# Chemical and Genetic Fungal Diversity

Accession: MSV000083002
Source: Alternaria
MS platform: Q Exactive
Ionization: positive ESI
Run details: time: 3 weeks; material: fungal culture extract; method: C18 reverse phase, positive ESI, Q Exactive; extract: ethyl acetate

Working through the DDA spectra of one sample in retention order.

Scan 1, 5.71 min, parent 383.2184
strong (>30%): 177.0518 [C8H10NaO3+] 229.1557 [C14H22NaO+] 383.2180 [C22H32NaO4+ precursor]
medium (5-30%): 230.1590
weak (<5%): 81.0697 95.0852 107.0853 109.1012 178.0556 218.0789 270.1818 365.2079
Interpretation: Likely formula C22H32O4 ([M+Na]+, ion C22H32NaO4+). Class: Prenol lipids. Estimated probability 0.98.

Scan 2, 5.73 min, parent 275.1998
strong (>30%): 147.1164 [C11H15+] 161.1320 [C12H17+] 275.1997 [C18H27O2+ precursor]
medium (5-30%): 81.0697 [C6H9+] 93.0697 [C7H9+] 95.0853 [C7H11+] 105.0696 [C8H9+] 107.0853 [C8H11+] 109.1009 [C8H13+] 119.0852 [C9H11+] 121.1008 [C9H13+] 133.1008 [C10H13+] 239.1787 [C18H23+ (2 H2O lost)] 257.1893 [C18H25O+ (H2O lost)]
Interpretation: The ion is C18H27O2+. Estimated probability 1.00.

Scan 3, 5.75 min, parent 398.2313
strong (>30%): 119.0852 [C9H11+] 210.1119 [C11H16NO3+] 370.2368 [C23H32NO3+ (CO lost)] 398.2327 [C24H32NO4+ precursor]
medium (5-30%): 84.0442 [C4H6NO+] 105.0696 [C8H9+] 120.0885 161.1321 [C12H17+] 166.0859 [C9H12NO2+] 173.1321 [C13H17+] 227.1788 [C17H23+] 245.1507 354.2051 [C22H28NO3+ (C2H4O lost)] 380.2210 [C24H30NO3+ (H2O lost)]
Interpretation: Likely formula C24H31NO4 ([M+H]+, ion C24H32NO4+). Estimated probability 0.92.
Ranked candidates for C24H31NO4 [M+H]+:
- Altercrasin E, CC=CC1C=C2C=CC3CC(C)CCC3C2(C)C(=O)C12C(=O)NC(C(C)O)C2=O: 0.10
- CC=CC=CC1C=CC2CC(C)C=CC2C1(C)C(O)=C1C(=O)NC(C(C)O)C1=O (in silico): 0.10
- something else: 0.80

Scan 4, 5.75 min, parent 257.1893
strong (>30%): 159.1164 [C12H15+ (C6H10O lost)] 171.1163 [C13H15+ (C5H10O lost)] 173.1320 [C13H17+ (C5H8O lost)] 183.1164 [C14H15+ (C4H10O lost)] 197.1320 [C15H17+ (C3H8O lost)] 239.1788 [C18H23+ (H2O lost)] 257.1893 [C18H25O+ precursor]
medium (5-30%): 67.0542 [C5H7+] 81.0697 [C6H9+] 117.0695 [C9H9+] 129.0696 [C10H9+] 131.0853 [C10H11+] 157.1008 [C12H13+] 169.1007 [C13H13+ (C5H12O lost)]
Interpretation: The ion is C18H25O+. Estimated probability 1.00.

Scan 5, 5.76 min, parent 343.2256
strong (>30%): 109.1009 [C8H13+] 343.2258 [C22H31O3+ precursor]
medium (5-30%): 67.0542 [C5H7+] 95.0489 [C6H7O+] 107.0853 [C8H11+] 119.0853 [C9H11+] 123.0437 [C7H7O2+] 133.1008 [C10H13+] 145.1008 [C11H13+] 147.1164 [C11H15+] 155.0699 [C8H11O3+] 187.1478 [C14H19+] 189.1633 [C14H21+] 323.6771
Interpretation: The ion is C22H31O3+. Estimated probability 1.00.

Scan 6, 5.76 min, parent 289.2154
strong (>30%): 135.0801 [C9H11O+] 289.2154 [C19H29O2+ precursor]
medium (5-30%): 81.0697 [C6H9+] 95.0853 [C7H11+] 107.0851 [C8H11+] 119.0853 [C9H11+] 133.1008 [C10H13+] 147.1164 [C11H15+] 161.1321 [C12H17+] 169.0511 173.1319 [C13H17+] 215.1788 [C16H23+ (C3H6O2 lost)] 239.1790 [C18H23+ (CH6O2 lost)] 257.1894 [C18H25O+ (CH4O lost)]
Interpretation: The ion is C19H29O2+. Estimated probability 1.00.

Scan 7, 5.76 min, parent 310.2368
strong (>30%): 74.0963 81.0697 [C6H9+] 91.0540 [C7H7+] 93.0696 [C7H9+] 95.0853 [C7H11+] 105.0696 [C8H9+] 119.0852 [C9H11+] 121.1008 [C9H13+] 133.1009 [C10H13+] 147.1164 [C11H15+] 161.1320 [C12H17+]
medium (5-30%): 67.0542 [C5H7+] 79.0541 [C6H7+] 107.0853 [C8H11+]
Interpretation: The ion is C18H32NO3+. Estimated probability 1.00.

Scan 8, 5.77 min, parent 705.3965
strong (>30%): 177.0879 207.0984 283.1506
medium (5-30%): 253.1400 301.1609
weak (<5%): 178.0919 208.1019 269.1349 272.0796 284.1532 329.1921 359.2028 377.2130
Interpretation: No annotation.

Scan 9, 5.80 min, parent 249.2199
strong (>30%): 69.0698 [C5H9+] 83.0853 [C6H11+] 109.0645 [C7H9O+] 109.1009 [C8H13+] 137.0958 [C9H13O+] 249.2206 [C17H29O+ precursor]
medium (5-30%): 57.0700 [C4H9+] 81.0697 [C6H9+] 95.0853 [C7H11+] 97.1009 [C7H13+] 119.0852 [C9H11+] 121.1009 [C9H13+] 123.1165 [C9H15+] 161.1320 [C12H17+ (C5H12O lost)]
Interpretation: The ion is C17H29O+. Estimated probability 1.00.

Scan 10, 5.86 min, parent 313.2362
strong (>30%): 67.0542 [C5H7+] 69.0698 [C5H9+] 81.0697 [C6H9+] 83.0853 [C6H11+] 93.0697 [C7H9+] 95.0853 [C7H11+] 107.0853 [C8H11+] 125.0958 [C8H13O+] 277.2156 [C18H29O2+ (2 H2O lost)]
medium (5-30%): 97.1009 [C7H13+] 111.0802 [C7H11O+] 121.1009 [C9H13+] 135.1166 [C10H15+] 149.1321 [C11H17+]
Interpretation: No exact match. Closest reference: FA 18:2;O ([M+H]+ 297.2424), shifted by +15.9949 (+O). 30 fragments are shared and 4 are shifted. Ion C18H33O4+, neutral C18H32O4. Probably an extra oxygen (hydroxylated or oxidized form); the site is not known. Treat the relationship as a lead only.

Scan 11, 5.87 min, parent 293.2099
strong (>30%): 81.0697 [C6H9+] 109.0645 [C7H9O+] 137.0594 [C8H9O2+] 147.1164 [C11H15+] 165.1270 [C11H17O+] 257.0801 293.2103 [C18H29O3+ precursor]
medium (5-30%): 79.0541 [C6H7+] 81.0333 [C5H5O+] 93.0696 [C7H9+] 95.0489 [C6H7O+] 107.0853 [C8H11+] 275.0907 275.1999 [C18H27O2+ (H2O lost)]
Interpretation: The ion is C18H29O3+. Estimated probability 0.99.

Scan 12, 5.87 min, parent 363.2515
strong (>30%): 81.0697 [C6H9+] 95.0489 [C6H7O+] 95.0853 [C7H11+] 109.1009 [C8H13+] 123.0437 [C7H7O2+] 155.0699 [C8H11O3+] 235.1319 [C14H19O3+] 313.2153 [C21H29O2+ (CH6O2 lost)] 363.2516 [C22H35O4+ precursor]
medium (5-30%): 85.0646 [C5H9O+] 203.1062 [C13H15O2+] 209.1895 [C14H25O+] 331.2255 [C21H31O3+ (CH4O lost)] 345.2410 [C22H33O3+ (H2O lost)]
Interpretation: The ion is C22H35O4+. Estimated probability 1.00.

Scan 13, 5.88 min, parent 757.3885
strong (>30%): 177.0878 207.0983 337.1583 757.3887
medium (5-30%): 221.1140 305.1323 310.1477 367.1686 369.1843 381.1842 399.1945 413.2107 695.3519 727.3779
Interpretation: Not annotated.

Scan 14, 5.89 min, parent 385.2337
strong (>30%): 177.0517 [C8H10NaO3+] 385.2335 [C22H34NaO4+ precursor]
medium (5-30%): 231.1713 [C14H24NaO+]
weak (<5%): 81.0696 [C6H9+] 95.0852 107.0851 109.1010 119.0854 135.1166 178.0549 214.1064 218.0780 232.1745 293.2106
Interpretation: Likely formula C22H34O4 ([M+Na]+, ion C22H34NaO4+). Class: Prenol lipids. Estimated probability 0.94.
Ranked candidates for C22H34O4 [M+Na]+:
- Bicycloalternarene 5, COC1CCC(=O)C(CC2C(C(C)=CCC=C(C)C)CCC2(C)O)=C1O: 0.07
- Tricycloalternarene 11b, COC1CCC2=C(CC3C(C(C)CCCC(C)CO)=CCC3(C)O2)C1=O: 0.05
- Tricycloalternarene 11a, COC1CCC(=O)C2=C1OC1(C)CC=C(C(C)CCCC(C)CO)C1C2: 0.03
- something else: 0.85

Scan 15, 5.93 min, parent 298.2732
strong (>30%): 257.1141 280.2626 [C18H34NO+ (H2O lost)]
medium (5-30%): 67.0542 [C5H7+] 69.0698 [C5H9+] 79.0540 [C6H7+] 81.0697 [C6H9+] 83.0853 [C6H11+] 93.0696 [C7H9+] 95.0853 [C7H11+] 109.1009 [C8H13+] 235.1321 250.2523 [C17H32N+ (CH4O2 lost)] 262.2520 [C18H32N+ (2 H2O lost)] 281.2660
Interpretation: Likely formula C18H35NO2 ([M+H]+, ion C18H36NO2+). Estimated probability 0.90.

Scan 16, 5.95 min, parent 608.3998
strong (>30%): 114.0546 [C5H8NO2+] 157.0967 [C7H13N2O2+] 194.1171 [C11H16NO2+] 453.3057 [C23H41N4O5+] 481.3004 [C24H41N4O6+]
medium (5-30%): 58.0653 [C3H8N+] 86.0598 [C4H8NO+] 100.1118 [C6H14N+] 175.1072 [C7H15N2O3+] 212.1275 [C11H18NO3+] 271.1646 [C13H23N2O4+] 340.2220 [C17H30N3O4+] 368.2543 [C19H34N3O4+] 608.4003 [C31H54N5O7+ precursor]
Interpretation: Likely formula C31H53N5O7 ([M+H]+, ion C31H54N5O7+). Estimated probability 1.00.
Ranked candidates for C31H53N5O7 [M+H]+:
- CCC(C)C1NC(=O)C2CCCN2C(=O)C(C(C)CC)OC(=O)CCNC(=O)C(C)N(C)C(=O)C(C(C)CC)N(C)C1=O: 0.07
- CCC(C)C1N=C(O)C2CCCN2C(=O)C(CC(C)C)OC(=O)CCN=C(O)C(C)N(C)C(=O)C(C(C)CC)N(C)C1=O: 0.06
- something else: 0.87

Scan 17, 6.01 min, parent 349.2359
strong (>30%): 57.0337 81.0697 [C6H9+] 93.0697 [C7H9+] 95.0853 [C7H11+] 107.0853 [C8H11+] 109.1010 [C8H13+] 121.1008 [C9H13+] 133.1010 [C10H13+] 135.1166 [C10H15+] 331.2257 [C21H31O3+ (H2O lost)] 349.2362 [C21H33O4+ precursor]
medium (5-30%): 69.0698 [C5H9+] 119.0852 [C9H11+] 147.1163 [C11H15+]
Interpretation: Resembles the [M+H-2H2O]+ spectrum of FA 18:2;O3 (m/z 293.2111); the precursor differs by +C3H4O. 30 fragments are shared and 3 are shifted. That gives C21H33O4+. The link is tentative.

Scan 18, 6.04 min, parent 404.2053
strong (>30%): 55.0544 [C4H7+] 57.0700 [C4H9+] 69.0698 [C5H9+] 71.0854 [C5H11+] 81.0698 [C6H9+] 83.0852 [C6H11+] 95.0852 [C7H11+] 97.1009 [C7H13+] 107.0852 [C8H11+] 109.1009 [C8H13+] 119.0852 [C9H11+] 121.1008 [C9H13+] 135.0801 [C9H11O+] 149.0594 [C9H9O2+]
Interpretation: Likely formula C22H26O6 ([M+NH4]+, ion C22H30NO6+). Estimated probability 0.75.
Ranked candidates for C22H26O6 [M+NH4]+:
- eudesmin, COc1ccc(C2OCC3C(c4ccc(OC)c(OC)c4)OCC23)cc1OC: 0.14
- something else: 0.86

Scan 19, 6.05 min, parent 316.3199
strong (>30%): 316.3199 [C19H42NO2+ precursor]
medium (5-30%): 57.0700 [C4H9+] 71.0854 [C5H11+] 88.0754 106.0860
weak (<5%): 69.0698 [C5H9+] 70.0650 83.0853 [C6H11+] 85.1009 [C6H13+] 102.0911 107.0848 [C8H11+] 119.0852 133.1008 159.1166
Interpretation: The ion is C19H42NO2+. Estimated probability 1.00.

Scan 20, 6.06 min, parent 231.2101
strong (>30%): 161.1320 [C12H17+ (C5H10 lost)] 231.2101 [C17H27+ precursor]
medium (5-30%): 69.0698 [C5H9+] 81.0697 [C6H9+] 95.0853 [C7H11+] 105.0696 [C8H9+] 107.0852 [C8H11+] 109.1009 [C8H13+] 119.0852 [C9H11+] 121.1009 [C9H13+] 123.1165 [C9H15+] 133.1008 [C10H13+ (C7H14 lost)] 147.1164 [C11H15+ (C6H12 lost)] 175.1477 [C13H19+ (C4H8 lost)]
Interpretation: The ion is C17H27+. Estimated probability 1.00.
